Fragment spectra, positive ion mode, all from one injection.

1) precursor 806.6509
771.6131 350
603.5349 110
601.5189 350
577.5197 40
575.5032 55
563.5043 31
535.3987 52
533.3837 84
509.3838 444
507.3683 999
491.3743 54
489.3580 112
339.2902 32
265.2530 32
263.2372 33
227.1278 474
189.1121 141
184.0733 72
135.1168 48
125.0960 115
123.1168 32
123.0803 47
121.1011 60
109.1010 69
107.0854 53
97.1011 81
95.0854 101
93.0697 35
Ion formula probably C48H88NO8+. It comes off at 518 s. Energy setting: 35.

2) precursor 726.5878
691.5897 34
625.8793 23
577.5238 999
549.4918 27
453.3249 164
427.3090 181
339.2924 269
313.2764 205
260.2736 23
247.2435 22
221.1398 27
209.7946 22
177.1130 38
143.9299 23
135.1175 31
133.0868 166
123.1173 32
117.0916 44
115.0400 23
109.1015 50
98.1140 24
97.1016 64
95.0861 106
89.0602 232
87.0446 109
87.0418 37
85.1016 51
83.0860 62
Ion formula C42H80NO8+; adduct and structure open. Estimated probability 0.93. It comes off at 519 s. Energy setting: 35.

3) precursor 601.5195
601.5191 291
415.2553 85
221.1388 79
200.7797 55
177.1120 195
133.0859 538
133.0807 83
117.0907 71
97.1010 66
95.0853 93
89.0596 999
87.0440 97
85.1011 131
Ion formula C39H69O4+; adduct and structure open. Another ion of the same compound would help confirm this. Estimated probability 0.93. It comes off at 520 s. Energy setting: 35.

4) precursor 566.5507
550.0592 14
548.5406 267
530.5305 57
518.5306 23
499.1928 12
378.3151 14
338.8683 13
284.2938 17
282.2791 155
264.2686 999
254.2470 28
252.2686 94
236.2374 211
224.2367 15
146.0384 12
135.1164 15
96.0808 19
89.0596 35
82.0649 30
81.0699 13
[M+H]+ of Cer 18:1;O2/18:0, C36H71NO3 (rule-based lipid annotation). Double-bond positions are not determined. It comes off at 520 s. Energy setting: 35.

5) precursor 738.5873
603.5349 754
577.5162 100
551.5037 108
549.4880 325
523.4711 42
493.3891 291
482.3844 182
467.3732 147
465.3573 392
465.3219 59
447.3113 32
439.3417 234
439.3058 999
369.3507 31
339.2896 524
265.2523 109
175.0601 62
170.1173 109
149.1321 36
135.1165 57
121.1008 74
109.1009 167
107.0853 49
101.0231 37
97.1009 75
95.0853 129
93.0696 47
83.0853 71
Ion formula probably C43H80NO8+. It comes off at 523 s. Energy setting: 35.

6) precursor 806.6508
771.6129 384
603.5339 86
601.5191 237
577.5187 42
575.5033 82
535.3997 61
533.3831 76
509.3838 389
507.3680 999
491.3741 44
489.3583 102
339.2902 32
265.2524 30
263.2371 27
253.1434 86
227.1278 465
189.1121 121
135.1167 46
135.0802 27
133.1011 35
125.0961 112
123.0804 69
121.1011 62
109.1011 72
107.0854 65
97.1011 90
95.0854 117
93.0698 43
Ion formula probably C48H88NO8+. It comes off at 524 s. Energy setting: 35.

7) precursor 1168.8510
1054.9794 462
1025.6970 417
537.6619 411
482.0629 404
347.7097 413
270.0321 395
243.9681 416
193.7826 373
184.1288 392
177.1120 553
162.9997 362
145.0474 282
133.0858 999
Not annotated. It comes off at 527 s. Energy setting: 35.

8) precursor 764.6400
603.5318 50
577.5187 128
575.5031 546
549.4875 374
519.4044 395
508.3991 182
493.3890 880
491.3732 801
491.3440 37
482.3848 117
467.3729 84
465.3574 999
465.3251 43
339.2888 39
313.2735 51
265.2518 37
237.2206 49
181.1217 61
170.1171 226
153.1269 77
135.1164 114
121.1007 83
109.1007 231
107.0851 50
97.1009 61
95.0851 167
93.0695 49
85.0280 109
Ion formula C46H86NO7+; adduct and structure open. Estimated probability 0.96. It comes off at 527 s. Energy setting: 35.

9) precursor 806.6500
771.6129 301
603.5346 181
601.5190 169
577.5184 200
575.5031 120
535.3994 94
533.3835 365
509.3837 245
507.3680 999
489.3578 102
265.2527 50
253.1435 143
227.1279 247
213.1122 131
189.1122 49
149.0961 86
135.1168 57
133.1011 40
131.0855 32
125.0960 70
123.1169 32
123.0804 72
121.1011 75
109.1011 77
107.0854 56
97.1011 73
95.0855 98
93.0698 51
Ion formula probably C48H88NO8+. It comes off at 528 s. Energy setting: 35.

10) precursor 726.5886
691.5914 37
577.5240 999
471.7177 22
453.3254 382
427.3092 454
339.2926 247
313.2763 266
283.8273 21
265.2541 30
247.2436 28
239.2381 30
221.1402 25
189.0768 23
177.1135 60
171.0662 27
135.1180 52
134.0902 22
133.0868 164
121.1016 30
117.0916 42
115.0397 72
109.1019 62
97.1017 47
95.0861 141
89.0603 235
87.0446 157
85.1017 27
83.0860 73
Ion formula C42H80NO8+; adduct and structure open. Estimated probability 0.93. It comes off at 529 s. Energy setting: 35.

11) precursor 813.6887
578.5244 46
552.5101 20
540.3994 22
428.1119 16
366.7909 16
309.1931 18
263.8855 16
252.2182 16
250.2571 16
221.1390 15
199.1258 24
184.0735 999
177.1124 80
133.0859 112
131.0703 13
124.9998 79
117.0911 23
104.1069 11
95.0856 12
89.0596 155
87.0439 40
Lipid SM 42:2;O2 (C47H93N2O6P, [M+H]+); chains and positions are not fixed. Estimated probability 0.97. It comes off at 530 s. Energy setting: 35.

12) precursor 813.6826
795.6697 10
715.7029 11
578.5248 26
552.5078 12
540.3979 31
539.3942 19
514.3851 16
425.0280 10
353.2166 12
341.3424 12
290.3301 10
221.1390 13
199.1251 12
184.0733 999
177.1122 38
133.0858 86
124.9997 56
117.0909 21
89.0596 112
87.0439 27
Lipid SM 42:2;O2 (C47H93N2O6P, [M+H]+); chains and positions are not fixed. Estimated probability 0.97. It comes off at 534 s. Energy setting: 35.

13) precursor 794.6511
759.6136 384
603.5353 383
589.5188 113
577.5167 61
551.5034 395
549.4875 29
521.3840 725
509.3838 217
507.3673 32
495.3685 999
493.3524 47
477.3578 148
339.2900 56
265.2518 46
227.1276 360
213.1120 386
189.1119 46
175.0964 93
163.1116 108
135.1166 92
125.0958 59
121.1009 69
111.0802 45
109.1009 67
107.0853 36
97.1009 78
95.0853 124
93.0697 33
Ion C47H88NO8+, likely [M+NH4]+ of C47H84O8; structure open. Estimated probability 0.94. It comes off at 536 s. Energy setting: 35.

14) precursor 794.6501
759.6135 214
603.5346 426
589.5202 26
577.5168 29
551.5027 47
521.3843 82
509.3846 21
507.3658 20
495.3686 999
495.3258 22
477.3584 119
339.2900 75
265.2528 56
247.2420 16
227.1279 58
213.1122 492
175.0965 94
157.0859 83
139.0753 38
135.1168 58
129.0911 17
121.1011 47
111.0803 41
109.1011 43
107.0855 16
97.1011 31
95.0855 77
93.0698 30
Ion C47H88NO8+, likely [M+NH4]+ of C47H84O8; structure open. Estimated probability 0.98. It comes off at 539 s. Energy setting: 35.

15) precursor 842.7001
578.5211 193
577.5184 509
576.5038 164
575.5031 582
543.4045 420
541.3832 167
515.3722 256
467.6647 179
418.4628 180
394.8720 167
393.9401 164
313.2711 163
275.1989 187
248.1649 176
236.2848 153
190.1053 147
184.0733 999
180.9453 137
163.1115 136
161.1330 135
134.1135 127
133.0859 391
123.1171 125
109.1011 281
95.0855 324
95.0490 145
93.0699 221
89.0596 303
Level 4: C49H97NO7P+. It comes off at 539 s. Energy setting: 35.

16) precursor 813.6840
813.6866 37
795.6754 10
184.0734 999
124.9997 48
Ion C47H94N2O6P+, likely [M+H]+ of C47H93N2O6P; structure open. Estimated probability 0.95. It comes off at 540 s. Energy setting: 35.

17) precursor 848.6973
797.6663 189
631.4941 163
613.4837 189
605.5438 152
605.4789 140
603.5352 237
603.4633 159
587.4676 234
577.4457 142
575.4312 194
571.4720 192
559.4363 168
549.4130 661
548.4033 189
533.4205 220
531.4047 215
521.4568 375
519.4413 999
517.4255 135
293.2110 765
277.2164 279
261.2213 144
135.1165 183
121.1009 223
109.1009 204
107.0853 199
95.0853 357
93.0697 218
Formula only (level 4): C51H90O8, [M+NH4]+. It comes off at 542 s. Energy setting: 35.

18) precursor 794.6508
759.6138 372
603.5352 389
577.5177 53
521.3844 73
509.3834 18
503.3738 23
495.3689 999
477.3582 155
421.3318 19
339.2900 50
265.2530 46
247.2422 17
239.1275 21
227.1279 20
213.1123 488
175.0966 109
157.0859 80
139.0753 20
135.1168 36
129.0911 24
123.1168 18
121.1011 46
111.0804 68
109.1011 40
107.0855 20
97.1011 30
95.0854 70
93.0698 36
Ion C47H88NO8+, likely [M+NH4]+ of C47H84O8; structure open. Estimated probability 0.99. It comes off at 542 s. Energy setting: 35.

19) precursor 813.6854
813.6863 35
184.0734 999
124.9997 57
Ion C47H94N2O6P+, likely [M+H]+ of C47H93N2O6P; structure open. Likely class: Sphingolipids. Estimated probability 0.91. It comes off at 542 s. Energy setting: 35.

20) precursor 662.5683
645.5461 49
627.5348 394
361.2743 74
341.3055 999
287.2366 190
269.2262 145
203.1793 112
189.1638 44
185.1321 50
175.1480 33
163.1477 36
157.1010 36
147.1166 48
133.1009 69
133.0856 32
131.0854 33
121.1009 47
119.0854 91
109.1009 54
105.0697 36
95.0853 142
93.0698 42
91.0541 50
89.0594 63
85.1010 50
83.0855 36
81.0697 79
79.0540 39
diacylglycerol; DG 18:0_20:4; C41H72O5; [M+NH4]+. It comes off at 543 s. Energy setting: 35.

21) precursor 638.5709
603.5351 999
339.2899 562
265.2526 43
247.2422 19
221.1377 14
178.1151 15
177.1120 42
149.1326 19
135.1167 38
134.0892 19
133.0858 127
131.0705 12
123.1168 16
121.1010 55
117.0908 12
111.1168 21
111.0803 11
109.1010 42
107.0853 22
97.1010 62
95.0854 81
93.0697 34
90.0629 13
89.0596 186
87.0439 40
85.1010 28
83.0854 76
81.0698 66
Ion formula probably C39H76NO5+. It comes off at 547 s. Energy setting: 35.

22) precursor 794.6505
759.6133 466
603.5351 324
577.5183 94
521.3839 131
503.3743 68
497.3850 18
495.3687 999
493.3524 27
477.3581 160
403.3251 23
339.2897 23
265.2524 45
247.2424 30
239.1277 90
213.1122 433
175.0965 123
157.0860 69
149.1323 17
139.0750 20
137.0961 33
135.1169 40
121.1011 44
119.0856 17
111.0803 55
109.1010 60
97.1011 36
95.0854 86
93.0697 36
Ion C47H88NO8+, likely [M+NH4]+ of C47H84O8; structure open. Estimated probability 0.99. It comes off at 548 s. Energy setting: 35.

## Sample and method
Source: Homo sapiens
Mass spectrometer: Obitrap ID-X Tribrid
This injection: decomposition stage: Fresh; time: 2-10 days (fresh, pre-placement); material: tibial bone; clinical group: deceased body donor; method: reversed-phase C18, positive ESI, lipidomics
Data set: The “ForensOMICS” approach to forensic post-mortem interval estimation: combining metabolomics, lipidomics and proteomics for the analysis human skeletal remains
